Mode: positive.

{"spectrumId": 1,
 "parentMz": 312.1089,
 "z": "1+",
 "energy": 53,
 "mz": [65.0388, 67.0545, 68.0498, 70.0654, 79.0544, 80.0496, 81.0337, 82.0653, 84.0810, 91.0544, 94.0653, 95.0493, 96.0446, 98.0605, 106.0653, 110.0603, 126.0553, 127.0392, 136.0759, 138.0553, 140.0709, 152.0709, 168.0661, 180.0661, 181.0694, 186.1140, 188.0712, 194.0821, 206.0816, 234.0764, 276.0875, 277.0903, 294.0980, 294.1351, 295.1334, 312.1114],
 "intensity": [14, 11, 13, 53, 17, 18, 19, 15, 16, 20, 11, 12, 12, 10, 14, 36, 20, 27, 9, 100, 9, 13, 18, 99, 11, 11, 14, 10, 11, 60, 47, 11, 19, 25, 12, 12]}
Likely formula C14H17NO7 ([M+H]+, ion C14H18NO7+). Retention 6.7 min.
Assigned peaks: m/z 65.0388 C5H5+ | m/z 67.0545 C5H7+ | m/z 68.0498 C4H6N+ | m/z 70.0654 C4H8N+ | m/z 79.0544 C6H7+ | m/z 80.0496 C5H6N+ | m/z 81.0337 C5H5O+ | m/z 82.0653 C5H8N+ | m/z 84.0810 C5H10N+ | m/z 91.0544 C7H7+ | m/z 94.0653 C6H8N+ | m/z 95.0493 C6H7O+ | m/z 96.0446 C5H6NO+ | m/z 98.0605 C5H8NO+ | m/z 106.0653 C7H8N+ | m/z 110.0603 C6H8NO+ | m/z 126.0553 C6H8NO2+ | m/z 127.0392 C6H7O3+ | m/z 136.0759 C8H10NO+ | m/z 138.0553 C7H8NO2+ | m/z 140.0709 C7H10NO2+ | m/z 152.0709 C8H10NO2+ | m/z 168.0661 C8H10NO3+ | m/z 180.0661 C9H10NO3+ | m/z 188.0712 C11H10NO2+ | m/z 194.0821 C10H12NO3+ | m/z 206.0816 C11H12NO3+ | m/z 234.0764 C12H12NO4+ | m/z 276.0875 C14H14NO5+ | m/z 294.0980 C14H16NO6+ | m/z 312.1114 C14H18NO7+ (precursor)

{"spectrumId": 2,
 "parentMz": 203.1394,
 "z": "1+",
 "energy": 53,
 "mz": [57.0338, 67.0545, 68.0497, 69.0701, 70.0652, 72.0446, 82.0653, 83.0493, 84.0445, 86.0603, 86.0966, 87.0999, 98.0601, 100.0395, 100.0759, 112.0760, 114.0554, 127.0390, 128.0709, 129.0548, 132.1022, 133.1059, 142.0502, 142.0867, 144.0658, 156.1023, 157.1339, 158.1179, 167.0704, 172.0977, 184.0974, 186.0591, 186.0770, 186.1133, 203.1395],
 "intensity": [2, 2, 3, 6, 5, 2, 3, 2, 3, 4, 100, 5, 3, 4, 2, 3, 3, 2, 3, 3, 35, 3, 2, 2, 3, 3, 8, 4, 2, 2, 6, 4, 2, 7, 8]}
Composition C9H19N2O3+; not identified further. Retention 6.6 min.
Assigned peaks: m/z 69.0701 C5H9+ | m/z 70.0652 C4H8N+ | m/z 86.0603 C4H8NO+ | m/z 86.0966 C5H12N+ | m/z 100.0395 C4H6NO2+ | m/z 132.1022 C6H14NO2+ | m/z 157.1339 C8H17N2O+ | m/z 186.1133 C9H16NO3+ | m/z 203.1395 C9H19N2O3+ (precursor)

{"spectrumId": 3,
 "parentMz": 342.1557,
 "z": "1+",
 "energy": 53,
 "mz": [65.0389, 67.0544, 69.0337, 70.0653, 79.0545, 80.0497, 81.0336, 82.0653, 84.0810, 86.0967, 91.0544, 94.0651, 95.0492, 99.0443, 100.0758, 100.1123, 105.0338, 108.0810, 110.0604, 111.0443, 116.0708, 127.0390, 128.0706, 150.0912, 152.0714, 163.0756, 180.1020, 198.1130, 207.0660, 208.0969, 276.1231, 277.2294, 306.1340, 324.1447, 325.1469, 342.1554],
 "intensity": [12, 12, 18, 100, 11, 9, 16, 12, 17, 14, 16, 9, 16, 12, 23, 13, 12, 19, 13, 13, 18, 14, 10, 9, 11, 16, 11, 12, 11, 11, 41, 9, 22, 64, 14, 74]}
Likely formula C16H23NO7 ([M+H]+, ion C16H24NO7+). Retention 6.8 min.
Assigned peaks: m/z 65.0389 C5H5+ | m/z 67.0544 C5H7+ | m/z 69.0337 C4H5O+ | m/z 70.0653 C4H8N+ | m/z 79.0545 C6H7+ | m/z 80.0497 C5H6N+ | m/z 81.0336 C5H5O+ | m/z 82.0653 C5H8N+ | m/z 84.0810 C5H10N+ | m/z 86.0967 C5H12N+ | m/z 91.0544 C7H7+ | m/z 94.0651 C6H8N+ | m/z 95.0492 C6H7O+ | m/z 99.0443 C5H7O2+ | m/z 100.0758 C5H10NO+ | m/z 100.1123 C6H14N+ | m/z 105.0338 C7H5O+ | m/z 108.0810 C7H10N+ | m/z 110.0604 C6H8NO+ | m/z 111.0443 C6H7O2+ | m/z 116.0708 C5H10NO2+ | m/z 127.0390 C6H7O3+ | m/z 128.0706 C6H10NO2+ | m/z 150.0912 C9H12NO+ | m/z 152.0714 C8H10NO2+ | m/z 163.0756 C10H11O2+ | m/z 180.1020 C10H14NO2+ | m/z 198.1130 C10H16NO3+ | m/z 207.0660 C11H11O4+ | m/z 208.0969 C11H14NO3+ | m/z 276.1231 C15H18NO4+ | m/z 306.1340 C16H20NO5+ | m/z 324.1447 C16H22NO6+ | m/z 342.1554 C16H24NO7+ (precursor)

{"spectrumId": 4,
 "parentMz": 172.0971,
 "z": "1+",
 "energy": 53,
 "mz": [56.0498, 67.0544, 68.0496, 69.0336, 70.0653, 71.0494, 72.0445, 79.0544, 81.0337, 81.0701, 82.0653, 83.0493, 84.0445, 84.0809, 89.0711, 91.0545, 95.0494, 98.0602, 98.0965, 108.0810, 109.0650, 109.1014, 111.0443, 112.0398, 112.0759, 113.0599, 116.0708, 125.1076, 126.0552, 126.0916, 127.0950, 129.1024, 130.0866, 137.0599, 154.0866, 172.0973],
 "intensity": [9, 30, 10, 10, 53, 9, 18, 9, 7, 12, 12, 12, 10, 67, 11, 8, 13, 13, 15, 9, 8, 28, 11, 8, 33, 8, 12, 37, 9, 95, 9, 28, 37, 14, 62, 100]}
Likely formula C8H13NO3 ([M+H]+, ion C8H14NO3+). Retention 6.8 min.
Assigned peaks: m/z 56.0498 C3H6N+ | m/z 67.0544 C5H7+ | m/z 68.0496 C4H6N+ | m/z 69.0336 C4H5O+ | m/z 70.0653 C4H8N+ | m/z 71.0494 C4H7O+ | m/z 72.0445 C3H6NO+ | m/z 79.0544 C6H7+ | m/z 81.0337 C5H5O+ | m/z 81.0701 C6H9+ | m/z 82.0653 C5H8N+ | m/z 83.0493 C5H7O+ | m/z 84.0445 C4H6NO+ | m/z 84.0809 C5H10N+ | m/z 91.0545 C7H7+ | m/z 95.0494 C6H7O+ | m/z 98.0602 C5H8NO+ | m/z 98.0965 C6H12N+ | m/z 108.0810 C7H10N+ | m/z 109.0650 C7H9O+ | m/z 111.0443 C6H7O2+ | m/z 112.0398 C5H6NO2+ | m/z 112.0759 C6H10NO+ | m/z 113.0599 C6H9O2+ | m/z 116.0708 C5H10NO2+ | m/z 126.0552 C6H8NO2+ | m/z 126.0916 C7H12NO+ | m/z 130.0866 C6H12NO2+ | m/z 137.0599 C8H9O2+ | m/z 154.0866 C8H12NO2+ | m/z 172.0973 C8H14NO3+ (precursor)

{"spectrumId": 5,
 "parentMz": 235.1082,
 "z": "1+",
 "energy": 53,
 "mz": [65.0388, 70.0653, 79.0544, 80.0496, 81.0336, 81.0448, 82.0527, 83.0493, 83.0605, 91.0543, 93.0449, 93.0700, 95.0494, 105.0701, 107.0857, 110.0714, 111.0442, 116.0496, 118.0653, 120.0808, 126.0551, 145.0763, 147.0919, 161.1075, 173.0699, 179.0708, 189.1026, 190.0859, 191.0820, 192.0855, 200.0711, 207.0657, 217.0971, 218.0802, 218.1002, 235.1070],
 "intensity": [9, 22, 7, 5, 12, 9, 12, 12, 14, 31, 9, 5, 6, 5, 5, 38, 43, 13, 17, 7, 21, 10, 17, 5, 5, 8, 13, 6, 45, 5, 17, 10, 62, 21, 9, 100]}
Composition C12H15N2O3+; not identified further. Retention 6.7 min.
Assigned peaks: m/z 65.0388 C5H5+ | m/z 70.0653 C4H8N+ | m/z 79.0544 C6H7+ | m/z 80.0496 C5H6N+ | m/z 81.0336 C5H5O+ | m/z 81.0448 C4H5N2+ | m/z 83.0493 C5H7O+ | m/z 83.0605 C4H7N2+ | m/z 91.0543 C7H7+ | m/z 93.0449 C5H5N2+ | m/z 93.0700 C7H9+ | m/z 95.0494 C6H7O+ | m/z 105.0701 C8H9+ | m/z 107.0857 C8H11+ | m/z 111.0442 C6H7O2+ | m/z 116.0496 C8H6N+ | m/z 118.0653 C8H8N+ | m/z 120.0808 C8H10N+ | m/z 126.0551 C6H8NO2+ | m/z 145.0763 C9H9N2+ | m/z 147.0919 C9H11N2+ | m/z 161.1075 C10H13N2+ | m/z 179.0708 C10H11O3+ | m/z 189.1026 C11H13N2O+ | m/z 190.0859 C11H12NO2+ | m/z 191.0820 C10H11N2O2+ | m/z 200.0711 C12H10NO2+ | m/z 217.0971 C12H13N2O2+ | m/z 235.1070 C12H15N2O3+ (precursor)

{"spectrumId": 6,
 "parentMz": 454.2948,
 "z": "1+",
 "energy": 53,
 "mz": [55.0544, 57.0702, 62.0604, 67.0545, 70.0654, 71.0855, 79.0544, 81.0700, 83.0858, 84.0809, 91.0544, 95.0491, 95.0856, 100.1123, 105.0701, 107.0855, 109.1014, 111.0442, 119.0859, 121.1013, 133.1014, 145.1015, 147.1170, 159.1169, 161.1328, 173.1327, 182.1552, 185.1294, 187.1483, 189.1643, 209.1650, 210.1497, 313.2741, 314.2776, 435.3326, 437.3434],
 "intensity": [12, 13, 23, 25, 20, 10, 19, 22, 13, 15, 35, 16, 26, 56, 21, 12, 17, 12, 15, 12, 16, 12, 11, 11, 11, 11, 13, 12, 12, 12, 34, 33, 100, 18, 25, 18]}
lysophosphatidylethanolamine; LPE 16:0; C21H44NO7P; [M+H]+. Branching and the place of the chain on the backbone are not determined. Retention 6.7 min.
Assigned peaks: m/z 55.0544 C4H7+ | m/z 57.0702 C4H9+ | m/z 62.0604 C2H8NO+ | m/z 67.0545 C5H7+ | m/z 70.0654 C4H8N+ | m/z 71.0855 C5H11+ | m/z 79.0544 C6H7+ | m/z 81.0700 C6H9+ | m/z 83.0858 C6H11+ | m/z 84.0809 C5H10N+ | m/z 91.0544 C7H7+ | m/z 95.0491 C6H7O+ | m/z 95.0856 C7H11+ | m/z 100.1123 C6H14N+ | m/z 105.0701 C8H9+ | m/z 107.0855 C8H11+ | m/z 109.1014 C8H13+ | m/z 111.0442 C6H7O2+ | m/z 119.0859 C9H11+ | m/z 121.1013 C9H13+ | m/z 133.1014 C10H13+ | m/z 145.1015 C11H13+ | m/z 147.1170 C11H15+ | m/z 159.1169 C12H15+ | m/z 161.1328 C12H17+ | m/z 173.1327 C13H17+ | m/z 182.1552 C11H20NO+ | m/z 187.1483 C14H19+ | m/z 189.1643 C14H21+ | m/z 210.1497 C12H20NO2+ | m/z 313.2741 C19H37O3+

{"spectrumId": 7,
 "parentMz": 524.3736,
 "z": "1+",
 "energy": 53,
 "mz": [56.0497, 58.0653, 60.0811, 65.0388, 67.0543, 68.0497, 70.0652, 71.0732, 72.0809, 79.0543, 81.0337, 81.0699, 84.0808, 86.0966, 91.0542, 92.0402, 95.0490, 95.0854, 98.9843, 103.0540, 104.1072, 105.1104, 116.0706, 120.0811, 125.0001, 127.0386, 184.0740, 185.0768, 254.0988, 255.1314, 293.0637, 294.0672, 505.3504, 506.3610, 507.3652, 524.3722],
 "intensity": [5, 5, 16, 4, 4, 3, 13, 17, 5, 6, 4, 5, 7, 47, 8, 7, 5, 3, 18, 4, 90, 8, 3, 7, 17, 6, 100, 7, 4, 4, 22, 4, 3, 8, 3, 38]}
[M+H]+ of LPC 18:0, C26H54NO7P (rule-based lipid annotation). Retention 6.6 min.
Assigned peaks: m/z 56.0497 C3H6N+ | m/z 58.0653 C3H8N+ | m/z 60.0811 C3H10N+ | m/z 70.0652 C4H8N+ | m/z 72.0809 C4H10N+ | m/z 79.0543 C6H7+ | m/z 81.0699 C6H9+ | m/z 84.0808 C5H10N+ | m/z 86.0966 C5H12N+ | m/z 91.0542 C7H7+ | m/z 95.0490 C6H7O+ | m/z 98.9843 H4O4P+ | m/z 104.1072 C5H14NO+ | m/z 120.0811 C8H10N+ | m/z 125.0001 C2H6O4P+ | m/z 127.0386 C6H7O3+ | m/z 184.0740 C5H15NO4P+ | m/z 506.3610 C26H53NO6P+ | m/z 524.3722 C26H55NO7P+ (precursor)

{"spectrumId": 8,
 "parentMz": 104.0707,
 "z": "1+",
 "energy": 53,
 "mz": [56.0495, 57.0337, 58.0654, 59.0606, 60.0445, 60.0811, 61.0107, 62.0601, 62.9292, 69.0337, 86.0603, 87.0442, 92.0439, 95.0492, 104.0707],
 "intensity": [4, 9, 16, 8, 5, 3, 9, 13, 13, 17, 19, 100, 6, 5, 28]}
Likely formula C4H9NO2 ([M+H]+, ion C4H10NO2+). Retention 6.8 min.
Assigned peaks: m/z 56.0495 C3H6N+ | m/z 57.0337 C3H5O+ | m/z 58.0654 C3H8N+ | m/z 60.0445 C2H6NO+ | m/z 62.0601 C2H8NO+ | m/z 69.0337 C4H5O+ | m/z 86.0603 C4H8NO+ | m/z 87.0442 C4H7O2+ | m/z 104.0707 C4H10NO2+ (precursor)
Structure candidates for C4H9NO2 [M+H]+, most likely first: gamma-Aminobutyric acid, NCCCC(=O)O 0.36 | something else 0.64

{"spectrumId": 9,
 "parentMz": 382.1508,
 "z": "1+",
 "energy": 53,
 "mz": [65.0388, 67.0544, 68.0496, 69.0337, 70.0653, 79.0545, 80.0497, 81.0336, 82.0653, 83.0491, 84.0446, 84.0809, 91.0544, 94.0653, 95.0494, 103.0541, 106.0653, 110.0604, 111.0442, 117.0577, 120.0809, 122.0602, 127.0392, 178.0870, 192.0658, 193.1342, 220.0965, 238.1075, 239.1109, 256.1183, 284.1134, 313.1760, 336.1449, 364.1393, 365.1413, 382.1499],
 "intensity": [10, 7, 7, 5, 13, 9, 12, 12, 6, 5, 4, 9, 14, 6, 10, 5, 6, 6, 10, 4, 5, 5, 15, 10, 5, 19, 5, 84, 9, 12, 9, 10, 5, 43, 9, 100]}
Likely formula C18H23NO8 ([M+H]+, ion C18H24NO8+). Retention 6.7 min.
Assigned peaks: m/z 65.0388 C5H5+ | m/z 67.0544 C5H7+ | m/z 68.0496 C4H6N+ | m/z 69.0337 C4H5O+ | m/z 70.0653 C4H8N+ | m/z 79.0545 C6H7+ | m/z 80.0497 C5H6N+ | m/z 81.0336 C5H5O+ | m/z 82.0653 C5H8N+ | m/z 83.0491 C5H7O+ | m/z 84.0446 C4H6NO+ | m/z 84.0809 C5H10N+ | m/z 91.0544 C7H7+ | m/z 94.0653 C6H8N+ | m/z 95.0494 C6H7O+ | m/z 103.0541 C8H7+ | m/z 106.0653 C7H8N+ | m/z 110.0604 C6H8NO+ | m/z 111.0442 C6H7O2+ | m/z 120.0809 C8H10N+ | m/z 122.0602 C7H8NO+ | m/z 127.0392 C6H7O3+ | m/z 178.0870 C10H12NO2+ | m/z 192.0658 C10H10NO3+ | m/z 220.0965 C12H14NO3+ | m/z 238.1075 C12H16NO4+ | m/z 256.1183 C12H18NO5+ | m/z 284.1134 C13H18NO6+ | m/z 336.1449 C17H22NO6+ | m/z 364.1393 C18H22NO7+ | m/z 382.1499 C18H24NO8+ (precursor)

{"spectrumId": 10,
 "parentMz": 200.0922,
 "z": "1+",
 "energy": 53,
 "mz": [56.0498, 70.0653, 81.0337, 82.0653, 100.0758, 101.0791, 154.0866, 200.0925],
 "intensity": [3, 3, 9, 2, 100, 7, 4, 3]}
Composition C9H14NO4+; not identified further. Retention 6.7 min.
Assigned peaks: m/z 81.0337 C5H5O+ | m/z 100.0758 C5H10NO+ | m/z 154.0866 C8H12NO2+ | m/z 200.0925 C9H14NO4+ (precursor)

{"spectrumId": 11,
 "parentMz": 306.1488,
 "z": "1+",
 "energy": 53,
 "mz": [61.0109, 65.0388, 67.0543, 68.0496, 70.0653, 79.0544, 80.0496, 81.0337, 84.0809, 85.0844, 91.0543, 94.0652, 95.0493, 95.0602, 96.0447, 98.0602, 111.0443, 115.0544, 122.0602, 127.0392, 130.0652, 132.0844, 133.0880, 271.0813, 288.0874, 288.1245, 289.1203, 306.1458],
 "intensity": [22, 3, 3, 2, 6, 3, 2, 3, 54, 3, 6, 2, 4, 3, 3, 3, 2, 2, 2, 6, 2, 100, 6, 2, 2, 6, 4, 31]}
Tentative composition C12H24N3O4S+. Retention 6.7 min.
Assigned peaks: m/z 61.0109 C2H5S+ | m/z 70.0653 C4H8N+ | m/z 84.0809 C5H10N+ | m/z 91.0543 C7H7+ | m/z 127.0392 C6H7O3+ | m/z 132.0844 C6H14NS+ | m/z 306.1458 C12H24N3O4S+ (precursor)

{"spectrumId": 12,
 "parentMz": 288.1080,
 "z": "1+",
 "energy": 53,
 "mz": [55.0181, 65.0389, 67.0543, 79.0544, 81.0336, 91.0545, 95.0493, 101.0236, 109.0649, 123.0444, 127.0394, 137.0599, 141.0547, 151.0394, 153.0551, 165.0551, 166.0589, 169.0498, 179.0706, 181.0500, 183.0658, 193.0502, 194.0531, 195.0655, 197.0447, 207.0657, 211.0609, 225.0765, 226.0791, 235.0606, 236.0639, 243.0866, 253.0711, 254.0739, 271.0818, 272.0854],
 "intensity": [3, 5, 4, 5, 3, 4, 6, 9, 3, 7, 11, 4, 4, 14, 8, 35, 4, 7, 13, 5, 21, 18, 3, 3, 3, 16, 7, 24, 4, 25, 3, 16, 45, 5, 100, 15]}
Likely formula C12H14O7 ([M+NH4]+, ion C12H18NO7+). Retention 6.7 min.
Assigned peaks: m/z 65.0389 C5H5+ | m/z 67.0543 C5H7+ | m/z 79.0544 C6H7+ | m/z 91.0545 C7H7+ | m/z 95.0493 C6H7O+ | m/z 101.0236 C4H5O3+ | m/z 123.0444 C7H7O2+ | m/z 127.0394 C6H7O3+ | m/z 137.0599 C8H9O2+ | m/z 151.0394 C8H7O3+ | m/z 153.0551 C8H9O3+ | m/z 165.0551 C9H9O3+ | m/z 169.0498 C8H9O4+ | m/z 179.0706 C10H11O3+ | m/z 181.0500 C9H9O4+ | m/z 183.0658 C9H11O4+ | m/z 193.0502 C10H9O4+ | m/z 207.0657 C11H11O4+ | m/z 211.0609 C10H11O5+ | m/z 225.0765 C11H13O5+ | m/z 235.0606 C12H11O5+ | m/z 243.0866 C11H15O6+ | m/z 253.0711 C12H13O6+ | m/z 271.0818 C12H15O7+

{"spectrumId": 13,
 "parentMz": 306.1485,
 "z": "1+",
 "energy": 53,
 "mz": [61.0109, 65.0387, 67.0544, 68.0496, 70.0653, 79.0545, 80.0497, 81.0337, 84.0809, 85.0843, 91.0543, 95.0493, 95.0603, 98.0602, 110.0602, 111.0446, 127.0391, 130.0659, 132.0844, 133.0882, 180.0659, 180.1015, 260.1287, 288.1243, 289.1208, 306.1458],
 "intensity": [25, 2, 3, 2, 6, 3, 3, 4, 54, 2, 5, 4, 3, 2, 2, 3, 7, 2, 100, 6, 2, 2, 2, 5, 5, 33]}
Tentative composition C12H24N3O4S+. Retention 6.7 min.
Assigned peaks: m/z 61.0109 C2H5S+ | m/z 70.0653 C4H8N+ | m/z 84.0809 C5H10N+ | m/z 91.0543 C7H7+ | m/z 95.0493 C6H7O+ | m/z 127.0391 C6H7O3+ | m/z 132.0844 C6H14NS+ | m/z 306.1458 C12H24N3O4S+ (precursor)

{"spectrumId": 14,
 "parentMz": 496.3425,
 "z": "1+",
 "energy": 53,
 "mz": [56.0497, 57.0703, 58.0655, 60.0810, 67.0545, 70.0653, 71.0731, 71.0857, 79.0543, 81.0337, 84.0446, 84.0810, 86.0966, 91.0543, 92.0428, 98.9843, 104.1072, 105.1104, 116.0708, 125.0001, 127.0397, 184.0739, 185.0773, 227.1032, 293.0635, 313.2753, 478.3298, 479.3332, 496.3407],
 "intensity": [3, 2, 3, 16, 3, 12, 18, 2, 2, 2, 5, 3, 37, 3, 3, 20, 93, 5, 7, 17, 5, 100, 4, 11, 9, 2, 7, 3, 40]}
Level 3: LPC 16:0 | C24H50NO7P | [M+H]+. The spectrum gives chain length, not branching or attachment site. Retention 6.7 min.
Assigned peaks: m/z 60.0810 C3H10N+ | m/z 70.0653 C4H8N+ | m/z 84.0446 C4H6NO+ | m/z 86.0966 C5H12N+ | m/z 98.9843 H4O4P+ | m/z 104.1072 C5H14NO+ | m/z 116.0708 C5H10NO2+ | m/z 125.0001 C2H6O4P+ | m/z 127.0397 C6H7O3+ | m/z 184.0739 C5H15NO4P+ | m/z 478.3298 C24H49NO6P+ | m/z 496.3407 C24H51NO7P+ (precursor)

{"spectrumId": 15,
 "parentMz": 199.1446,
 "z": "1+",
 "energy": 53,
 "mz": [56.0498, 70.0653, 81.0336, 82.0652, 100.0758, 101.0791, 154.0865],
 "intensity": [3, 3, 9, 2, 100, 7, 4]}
Composition C10H19N2O2+; not identified further. Retention 6.8 min.
Assigned peaks: m/z 81.0336 C5H5O+ | m/z 100.0758 C5H10NO+

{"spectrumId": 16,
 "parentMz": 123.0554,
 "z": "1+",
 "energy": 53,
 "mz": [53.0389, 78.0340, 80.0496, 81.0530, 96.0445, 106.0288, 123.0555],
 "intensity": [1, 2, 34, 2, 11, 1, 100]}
Neutral formula C6H6N2O ([M+H]+); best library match Nicotinamide, SMILES NC(=O)c1cccnc1. Retention 6.6 min.
Assigned peaks: m/z 53.0389 C4H5+ | m/z 78.0340 C5H4N+ | m/z 80.0496 C5H6N+ | m/z 96.0445 C5H6NO+ | m/z 106.0288 C6H4NO+ | m/z 123.0555 C6H7N2O+ (precursor)

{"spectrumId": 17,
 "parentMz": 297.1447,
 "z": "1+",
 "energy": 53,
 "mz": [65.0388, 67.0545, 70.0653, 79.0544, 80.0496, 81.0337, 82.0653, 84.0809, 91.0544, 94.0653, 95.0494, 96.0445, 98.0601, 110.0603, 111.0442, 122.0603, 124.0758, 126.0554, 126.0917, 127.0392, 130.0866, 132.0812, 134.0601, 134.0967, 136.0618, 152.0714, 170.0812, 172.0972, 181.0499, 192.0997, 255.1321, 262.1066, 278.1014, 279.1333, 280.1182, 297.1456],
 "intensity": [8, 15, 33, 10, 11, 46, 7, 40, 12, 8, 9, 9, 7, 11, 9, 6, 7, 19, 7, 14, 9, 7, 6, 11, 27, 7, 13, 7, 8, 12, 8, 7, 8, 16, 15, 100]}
Composition C14H21N2O5+; not identified further. Retention 6.8 min.
Assigned peaks: m/z 65.0388 C5H5+ | m/z 67.0545 C5H7+ | m/z 70.0653 C4H8N+ | m/z 79.0544 C6H7+ | m/z 80.0496 C5H6N+ | m/z 81.0337 C5H5O+ | m/z 82.0653 C5H8N+ | m/z 84.0809 C5H10N+ | m/z 91.0544 C7H7+ | m/z 94.0653 C6H8N+ | m/z 95.0494 C6H7O+ | m/z 96.0445 C5H6NO+ | m/z 98.0601 C5H8NO+ | m/z 110.0603 C6H8NO+ | m/z 111.0442 C6H7O2+ | m/z 122.0603 C7H8NO+ | m/z 124.0758 C7H10NO+ | m/z 126.0554 C6H8NO2+ | m/z 126.0917 C7H12NO+ | m/z 127.0392 C6H7O3+ | m/z 130.0866 C6H12NO2+ | m/z 132.0812 C9H10N+ | m/z 134.0601 C8H8NO+ | m/z 134.0967 C9H12N+ | m/z 152.0714 C8H10NO2+ | m/z 170.0812 C8H12NO3+ | m/z 172.0972 C8H14NO3+ | m/z 181.0499 C9H9O4+ | m/z 280.1182 C14H18NO5+ | m/z 297.1456 C14H21N2O5+ (precursor)

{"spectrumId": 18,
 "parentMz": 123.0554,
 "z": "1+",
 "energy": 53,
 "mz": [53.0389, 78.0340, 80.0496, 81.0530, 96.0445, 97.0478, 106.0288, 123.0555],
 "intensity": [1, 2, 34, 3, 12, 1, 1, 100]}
[M+H]+ of Nicotinamide (C6H6N2O); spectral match. NC(=O)c1cccnc1. Retention 6.7 min.
Assigned peaks: m/z 53.0389 C4H5+ | m/z 78.0340 C5H4N+ | m/z 80.0496 C5H6N+ | m/z 96.0445 C5H6NO+ | m/z 106.0288 C6H4NO+ | m/z 123.0555 C6H7N2O+ (precursor)

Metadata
Source given for the study: Mus musculus
Mass spectrometer: Thermo Q Exactive Orbitrap
Preparation in this study: Stool homogenized in 50% acetonitrile, extracted with cold methanol containing labelled internal standards; 10 uL injected on HILIC (ZIC-pHILIC) LC-MS, Q Exactive Orbitrap, full scan with polarity switching, 85-1275 m/z; IDEOM processing.
Run details: chromatography: HILIC; Merck SeQuant ZIC-pHILIC (150 x 2.1mm,5um); material: Feces
Dataset: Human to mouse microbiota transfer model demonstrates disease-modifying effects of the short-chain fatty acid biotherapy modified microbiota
